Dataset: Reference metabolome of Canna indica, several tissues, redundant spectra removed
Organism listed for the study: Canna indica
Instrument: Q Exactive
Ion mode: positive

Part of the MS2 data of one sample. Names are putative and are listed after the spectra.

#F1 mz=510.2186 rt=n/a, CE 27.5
227.1279 : 1.00 [C12H19O4+] / 191.1060 : 0.08 / 181.1222 : 0.12 [C11H17O2+] / 169.0861 : 0.53 [C9H13O3+] / 167.1069 : 0.09 [C10H15O2+] / 163.1119 : 0.18 [C11H15O+] / 127.0393 : 0.11 [C6H7O3+] / 121.1015 : 0.08 [C9H13+] / 107.0861 : 0.25 [C8H11+] / 99.0446 : 0.08 [C5H7O2+] / 97.0290 : 0.09 [C5H5O2+] / 95.0861 : 0.08 [C7H11+] / 93.0703 : 0.09 [C7H9+] / 85.0291 : 0.16 [C4H5O2+] / 81.0706 : 0.08 [C6H9+] / 81.0341 : 0.09 [C5H5O+] / 69.0344 : 0.09 [C4H5O+] / 55.0187 : 0.08 [C3H3O+]
#F2 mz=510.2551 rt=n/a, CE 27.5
227.1643 : 0.40 [C13H23O3+] / 209.1537 : 1.00 [C13H21O2+] / 191.1432 : 0.26 [C13H19O+] / 173.1326 : 0.17 [C13H17+] / 167.1432 : 0.18 [C11H19O+] / 151.1119 : 0.18 [C10H15O+] / 133.1014 : 0.27 [C10H13+] / 127.0391 : 0.13 [C6H7O3+] / 121.1014 : 0.38 [C9H13+] / 109.1016 : 0.21 [C8H13+] / 107.0859 : 0.18 [C8H11+] / 105.0704 : 0.12 [C8H9+] / 95.0497 : 0.13 [C6H7O+] / 93.0705 : 0.12 [C7H9+] / 85.0291 : 0.15 [C4H5O2+] / 83.0862 : 0.14 [C6H11+] / 83.0498 : 0.11 [C5H7O+] / 55.0551 : 0.19 [C4H7+]
#F3 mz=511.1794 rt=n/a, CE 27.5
511.1792 : 1.00 [C22H32NaO12+ (precursor)] / 493.1686 : 0.20 [C22H30NaO11+ (H2O lost)] / 467.1899 : 0.14 [C21H32NaO10+ (CO2 lost)] / 425.1796 : 0.05 [C19H30NaO9+ (C3H2O3 lost)] / 289.0532 : 0.17 [C9H14NaO9+] / 267.1595 : 0.05 [C15H23O4+] / 263.1264 : 0.04 [C13H20NaO4+] / 245.1154 : 0.05 [C13H18NaO3+] / 245.0635 : 0.05 [C8H14NaO7+] / 193.1227 : 0.11 [C12H17O2+] / 159.1168 : 0.04 [C12H15+] / 147.1172 : 0.03 [C11H15+] / 131.0856 : 0.03 [C10H11+] / 119.0858 : 0.03 [C9H11+] / 105.0703 : 0.05 [C8H9+] / 95.0498 : 0.04 [C6H7O+] / 91.0549 : 0.04 [C7H7+] / 81.0342 : 0.12 [C5H5O+]
#F4 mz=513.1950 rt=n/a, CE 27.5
513.1946 : 1.00 [C22H34NaO12+ (precursor)] / 495.1813 : 0.01 / 469.2047 : 0.12 [C21H34NaO10+ (CO2 lost)] / 465.1727 : 0.01 / 439.1954 : 0.01 [C20H32NaO9+ (C2H2O3 lost)] / 427.1940 : 0.04 [C19H32NaO9+ (C3H2O3 lost)] / 397.1830 : 0.01 / 339.0513 : 0.01 / 289.0528 : 0.10 / 287.0381 : 0.01 [C9H12NaO9+] / 265.1424 : 0.04 [C13H22NaO4+] / 245.0634 : 0.05 [C8H14NaO7+] / 227.0534 : 0.01 [C8H12NaO6+] / 203.0530 : 0.02 [C6H12NaO6+] / 159.1166 : 0.02 [C12H15+] / 105.0704 : 0.01 [C8H9+] / 95.0495 : 0.01 [C6H7O+] / 91.0548 : 0.01 [C7H7+]
#F5 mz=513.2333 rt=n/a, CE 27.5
427.1429 : 0.06 / 207.1380 : 0.30 [C13H19O2+] / 191.1431 : 0.22 [C13H19O+] / 189.1275 : 0.40 [C13H17O+] / 163.1118 : 0.07 [C11H15O+] / 163.0604 : 0.05 [C6H11O5+] / 145.0496 : 0.09 [C6H9O4+] / 133.0650 : 1.00 [C9H9O+] / 127.0392 : 0.20 [C6H7O3+] / 123.0808 : 0.05 [C8H11O+] / 121.0650 : 0.06 [C8H9O+] / 107.0860 : 0.06 [C8H11+] / 105.0703 : 0.09 [C8H9+] / 103.0395 : 0.11 [C4H7O3+] / 99.0446 : 0.06 [C5H7O2+] / 85.0291 : 0.09 [C4H5O2+] / 79.0549 : 0.11 [C6H7+] / 69.0343 : 0.12 [C4H5O+]
#F6 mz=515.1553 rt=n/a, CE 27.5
303.0864 : 0.11 [C16H15O6+] / 177.0548 : 1.00 [C10H9O3+] / 149.0599 : 0.06 [C9H9O2+] / 145.0285 : 0.45 [C9H5O2+] / 127.0392 : 0.05 [C6H7O3+] / 117.0338 : 0.18 [C8H5O+] / 109.0288 : 0.05 [C6H5O2+] / 89.0392 : 0.06 [C7H5+]
#F7 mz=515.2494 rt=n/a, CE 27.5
191.1432 : 1.00 [C13H19O+] / 173.1327 : 0.07 [C13H17+] / 163.0603 : 0.08 / 149.1326 : 0.10 [C11H17+] / 145.0498 : 0.12 / 137.0963 : 0.54 [C9H13O+] / 135.0806 : 0.10 [C9H11O+] / 133.1014 : 0.91 [C10H13+] / 127.0392 : 0.19 / 121.1016 : 0.10 [C9H13+] / 107.0860 : 0.25 [C8H11+] / 107.0497 : 0.06 [C7H7O+] / 103.0395 : 0.16 / 99.0447 : 0.07 / 85.0291 : 0.14 / 81.0705 : 0.10 [C6H9+] / 79.0549 : 0.07 [C6H7+] / 69.0343 : 0.09 [C4H5O+]
#F8 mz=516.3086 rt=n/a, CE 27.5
516.3091 : 0.04 [C26H47NO7P+ (precursor)] / 184.0734 : 1.00 [C5H15NO4P+] / 125.0001 : 0.22 [C2H6O4P+] / 104.1075 : 0.05 [C5H14NO+] / 98.9846 : 0.03 / 86.0971 : 0.31 [C5H12N+] / 71.0737 : 0.03 / 60.0817 : 0.06 [C3H10N+]
#F9 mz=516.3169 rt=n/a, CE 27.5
209.1177 : 0.30 [C12H17O3+] / 173.1175 : 0.70 [C9H17O3+] / 163.1118 : 0.32 [C11H15O+] / 145.1012 : 0.16 [C11H13+] / 125.0964 : 0.50 [C8H13O+] / 119.0857 : 0.16 [C9H11+] / 109.1016 : 0.68 [C8H13+] / 107.0860 : 0.21 [C8H11+] / 97.1018 : 0.43 [C7H13+] / 95.0862 : 0.18 [C7H11+] / 93.0706 : 0.16 [C7H9+] / 91.0548 : 0.18 [C7H7+] / 85.0291 : 0.23 [C4H5O2+] / 83.0863 : 0.28 [C6H11+] / 81.0706 : 0.35 [C6H9+] / 79.0550 : 0.24 [C6H7+] / 67.0551 : 1.00 [C5H7+] / 55.0552 : 0.65 [C4H7+]
#F10 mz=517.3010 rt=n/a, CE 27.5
234.0220 : 0.30 / 211.1693 : 1.00 [C13H23O2+] / 193.1588 : 0.40 [C13H21O+] / 175.1483 : 0.33 [C13H19+] / 163.0390 : 0.35 [C9H7O3+] / 137.0963 : 0.17 [C9H13O+] / 135.1169 : 0.75 [C10H15+] / 133.1013 : 0.21 [C10H13+] / 127.0391 : 0.19 [C6H7O3+] / 121.1015 : 0.18 [C9H13+] / 119.0858 : 0.30 [C9H11+] / 109.1015 : 0.84 [C8H13+] / 107.0860 : 0.24 [C8H11+] / 95.0861 : 0.32 [C7H11+] / 93.0704 : 0.16 [C7H9+] / 81.0705 : 0.24 [C6H9+] / 69.0707 : 0.21 [C5H9+] / 67.0551 : 0.19 [C5H7+]
#F11 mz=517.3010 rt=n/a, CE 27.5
234.0223 : 0.29 / 211.1695 : 1.00 [C13H23O2+] / 193.1589 : 0.45 [C13H21O+] / 175.1484 : 0.32 [C13H19+] / 163.0393 : 0.31 [C9H7O3+] / 137.0963 : 0.15 [C9H13O+] / 135.1170 : 0.75 [C10H15+] / 133.1014 : 0.19 [C10H13+] / 127.0393 : 0.18 [C6H7O3+] / 121.1015 : 0.16 [C9H13+] / 119.0859 : 0.26 [C9H11+] / 109.1016 : 0.80 [C8H13+] / 107.0860 : 0.20 [C8H11+] / 95.0861 : 0.31 [C7H11+] / 93.0705 : 0.14 [C7H9+] / 81.0706 : 0.22 [C6H9+] / 69.0707 : 0.19 [C5H9+] / 67.0551 : 0.15 [C5H7+]
#F12 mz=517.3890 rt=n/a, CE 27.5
517.3889 : 1.00 [C32H53O5+ (precursor)] / 499.3783 : 0.16 / 147.1169 : 0.10 [C11H15+] / 145.1013 : 0.13 [C11H13+] / 133.1012 : 0.14 [C10H13+] / 131.0856 : 0.15 [C10H11+] / 121.1015 : 0.12 [C9H13+] / 119.0858 : 0.19 [C9H11+] / 107.0860 : 0.16 [C8H11+] / 105.0703 : 0.19 [C8H9+] / 95.0861 : 0.21 [C7H11+] / 93.0705 : 0.23 [C7H9+] / 91.0549 : 0.18 [C7H7+] / 81.0706 : 0.29 [C6H9+] / 79.0550 : 0.15 [C6H7+] / 69.0707 : 0.11 [C5H9+] / 67.0550 : 0.24 [C5H7+] / 55.0551 : 0.12 [C4H7+]

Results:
F1 (510.2186): Ion C21H36NO13+, likely [M+NH4]+ of C21H32O13; structure open.
F2 (510.2551): Ion C22H40NO12+, likely [M+NH4]+ of C22H36O12; structure open.
F3 (511.1794): Ion C22H32NaO12+, likely [M+Na]+ of C22H32O12; structure open. Confidence 0.97.
F4 (513.1950): Ion C22H34NaO12+, likely [M+Na]+ of C22H34O12; structure open.
F5 (513.2333): The ion is C25H37O11+. Confidence 0.97.
Ranked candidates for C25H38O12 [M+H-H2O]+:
- CC1=CC(=O)CC(C)(C)C1(O)C=CC(C)OC1OC(COC(=O)CC(C)(O)CC(=O)O)C(O)C(O)C1O (12%)
- something else (88%)
F6 (515.1553): Tentative composition C26H27O11+.
F7 (515.2494): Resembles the [M+H]+ spectrum of Salvionoside B (CC1=CC(=O)CC(C)(C)C1C=CC(C)OC1OC(CO)C(O)C(O)C1OC1OCC(O)(CO)C1O, m/z 503.2487); the precursor differs by +C. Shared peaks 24, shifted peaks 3. Formula C25H38O11, [M+H]+. The formula is firmer than the structure.
F8 (516.3086): [M+H]+ of LPC 18:4, C26H46NO7P (rule-based lipid annotation). The chain is known only by its carbons and double bonds.
F9 (516.3169): Ion C26H46NO9+, likely [M+NH4]+ of C26H42O9; structure open.
Ranked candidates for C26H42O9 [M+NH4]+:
- Pseudomonic acid D, CC(=CC(=O)OCCCCC=CCCC(=O)O)CC1OCC(CC2OC2C(C)C(C)O)C(O)C1O (24%)
- something else (76%)
F10 (517.3010): The ion is C26H45O10+. Confidence 0.98.
F11 (517.3010): The ion is C26H45O10+. Confidence 0.98.
F12 (517.3890): The ion is C32H53O5+.
